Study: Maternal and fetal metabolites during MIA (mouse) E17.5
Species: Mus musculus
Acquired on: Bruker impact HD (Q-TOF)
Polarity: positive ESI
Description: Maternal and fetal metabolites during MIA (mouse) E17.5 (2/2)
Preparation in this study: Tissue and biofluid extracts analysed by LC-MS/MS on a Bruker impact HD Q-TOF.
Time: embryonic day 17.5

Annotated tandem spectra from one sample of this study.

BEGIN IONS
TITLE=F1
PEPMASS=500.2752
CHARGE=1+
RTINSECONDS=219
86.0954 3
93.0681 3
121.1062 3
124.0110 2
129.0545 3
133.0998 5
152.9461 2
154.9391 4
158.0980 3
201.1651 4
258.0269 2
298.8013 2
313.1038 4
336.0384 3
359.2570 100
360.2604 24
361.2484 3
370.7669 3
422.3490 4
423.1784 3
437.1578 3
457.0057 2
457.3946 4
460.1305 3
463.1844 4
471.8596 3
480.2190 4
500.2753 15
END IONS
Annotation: [M+H]+ of LPE 20:5, C25H42NO7P (rule-based lipid annotation).
Annotated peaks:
133.0998 C10H13+
359.2570 C23H35O3+
500.2753 precursor

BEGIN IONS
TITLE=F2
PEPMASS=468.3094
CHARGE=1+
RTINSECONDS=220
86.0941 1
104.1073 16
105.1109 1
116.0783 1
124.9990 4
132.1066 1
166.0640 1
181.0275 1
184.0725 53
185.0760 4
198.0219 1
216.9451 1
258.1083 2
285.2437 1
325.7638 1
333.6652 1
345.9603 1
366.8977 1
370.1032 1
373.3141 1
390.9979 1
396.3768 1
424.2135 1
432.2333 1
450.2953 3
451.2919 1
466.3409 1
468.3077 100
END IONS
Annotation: LPC 14:0, C22H46NO7P, [M+H]+; lysophosphatidylcholine by its class-specific fragments.
Annotated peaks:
104.1073 C5H14NO+
124.9990 C2H6O4P+
184.0725 C5H15NO4P+
450.2953 C22H45NO6P+ (H2O lost)
468.3077 precursor

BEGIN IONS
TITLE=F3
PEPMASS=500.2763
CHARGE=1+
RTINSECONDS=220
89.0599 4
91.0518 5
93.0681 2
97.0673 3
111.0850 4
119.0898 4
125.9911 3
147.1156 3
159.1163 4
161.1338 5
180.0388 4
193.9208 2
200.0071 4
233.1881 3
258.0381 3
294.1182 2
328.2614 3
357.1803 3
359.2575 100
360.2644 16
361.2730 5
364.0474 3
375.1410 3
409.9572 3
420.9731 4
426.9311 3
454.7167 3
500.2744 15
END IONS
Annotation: Fragments are those of a lysophosphatidylethanolamine. Mass fits LPE 20:5, C25H42NO7P, as [M+H]+.
Annotated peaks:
159.1163 C12H15+
359.2575 C23H35O3+
360.2644 C19H39NO3P+
361.2730 C23H37O3+
500.2744 precursor

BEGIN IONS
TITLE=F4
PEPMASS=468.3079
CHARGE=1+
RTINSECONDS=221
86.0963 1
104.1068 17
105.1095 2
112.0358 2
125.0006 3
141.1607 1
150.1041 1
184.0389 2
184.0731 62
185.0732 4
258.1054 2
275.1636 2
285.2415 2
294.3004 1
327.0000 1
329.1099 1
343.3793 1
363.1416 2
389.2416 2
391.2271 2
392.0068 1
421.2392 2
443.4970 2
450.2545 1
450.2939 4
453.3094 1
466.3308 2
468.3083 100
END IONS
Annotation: Level 3: LPC 14:0 | C22H46NO7P | [M+H]+.
Annotated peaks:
104.1068 C5H14NO+
184.0731 C5H15NO4P+
450.2939 C22H45NO6P+ (H2O lost)
468.3083 precursor

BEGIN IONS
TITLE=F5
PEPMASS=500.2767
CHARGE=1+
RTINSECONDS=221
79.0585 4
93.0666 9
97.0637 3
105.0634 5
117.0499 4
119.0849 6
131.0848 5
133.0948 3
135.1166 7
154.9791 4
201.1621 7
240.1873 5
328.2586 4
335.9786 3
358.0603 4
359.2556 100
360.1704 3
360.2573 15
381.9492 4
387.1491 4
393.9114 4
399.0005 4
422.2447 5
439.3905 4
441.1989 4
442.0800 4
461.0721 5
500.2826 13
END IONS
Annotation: [M+H]+ of LPE 20:5, C25H42NO7P (rule-based lipid annotation).
Annotated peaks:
119.0849 C9H11+
131.0848 C10H11+
135.1166 C10H15+
201.1621 C15H21+
359.2556 C23H35O3+
422.2447 C23H37NO4P+ (C2H6O3 lost)

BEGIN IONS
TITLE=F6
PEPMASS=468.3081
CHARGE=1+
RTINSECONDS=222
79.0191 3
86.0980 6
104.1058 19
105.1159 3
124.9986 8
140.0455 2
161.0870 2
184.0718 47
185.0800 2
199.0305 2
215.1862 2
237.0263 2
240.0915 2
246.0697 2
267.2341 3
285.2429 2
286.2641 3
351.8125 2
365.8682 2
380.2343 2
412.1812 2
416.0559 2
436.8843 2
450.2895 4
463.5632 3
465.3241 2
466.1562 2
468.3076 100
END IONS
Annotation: [M+H]+ of LPC 14:0, C22H46NO7P (rule-based lipid annotation).
Annotated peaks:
104.1058 C5H14NO+
124.9986 C2H6O4P+
184.0718 C5H15NO4P+
185.0800 C9H13O4+
285.2429 C17H33O3+
380.2343 C21H35NO3P+ (CH12O4 lost)
468.3076 precursor

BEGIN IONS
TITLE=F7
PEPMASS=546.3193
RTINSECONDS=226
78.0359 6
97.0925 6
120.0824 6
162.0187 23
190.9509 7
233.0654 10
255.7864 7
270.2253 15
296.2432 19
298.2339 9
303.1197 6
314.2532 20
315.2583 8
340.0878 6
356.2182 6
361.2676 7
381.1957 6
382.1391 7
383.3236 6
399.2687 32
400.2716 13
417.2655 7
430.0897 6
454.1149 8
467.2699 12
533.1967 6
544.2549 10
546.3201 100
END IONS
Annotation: No annotation.

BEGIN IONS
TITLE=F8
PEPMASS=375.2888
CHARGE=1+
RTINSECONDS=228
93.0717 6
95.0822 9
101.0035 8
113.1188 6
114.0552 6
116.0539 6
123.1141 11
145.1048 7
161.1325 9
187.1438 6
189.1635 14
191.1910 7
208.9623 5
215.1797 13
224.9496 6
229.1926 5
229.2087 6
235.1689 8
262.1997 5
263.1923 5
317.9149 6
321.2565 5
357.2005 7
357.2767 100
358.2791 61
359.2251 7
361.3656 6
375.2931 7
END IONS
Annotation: Ion formula C24H39O3+; adduct and structure open.
Annotated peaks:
161.1325 C12H17+
189.1635 C14H21+
215.1797 C16H23+
235.1689 C15H23O2+
321.2565 C24H33+ (3 H2O lost)
357.2767 C24H37O2+ (H2O lost)
